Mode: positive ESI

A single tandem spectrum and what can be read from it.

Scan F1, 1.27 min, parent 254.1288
103.0546  39.8% "C8H7+"
109.0393  37.9% "C5H5N2O+"
120.0679  25.8% "C7H8N2+•"
122.0712  41.3% "C6H8N3+"
129.0698  50.9% "C10H9+"
131.0488  38.2% "C9H7O+"
132.0556  30.6% "C7H6N3+"
150.0663  100.0% "C7H8N3O+"
197.1074  43.2% "C13H13N2+ (loss of C2H3NO)"
198.1152  22.8% "C13H14N2+•"
Which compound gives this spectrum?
C15H16N3O+; most likely C15H15N3O as [M+H]+. No structure assigned.
Candidates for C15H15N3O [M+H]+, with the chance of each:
- 2-amino-4-methyl-7-phenyl-7,8-dihydro-6H-quinazolin-5-one, Cc1nc(N)nc2c1C(=O)CC(c1ccccc1)C2: 0.14
- Anantine, Cn1cnc(C2CNC(=O)C2=Cc2ccccc2)c1: 0.04
- none of these: 0.82
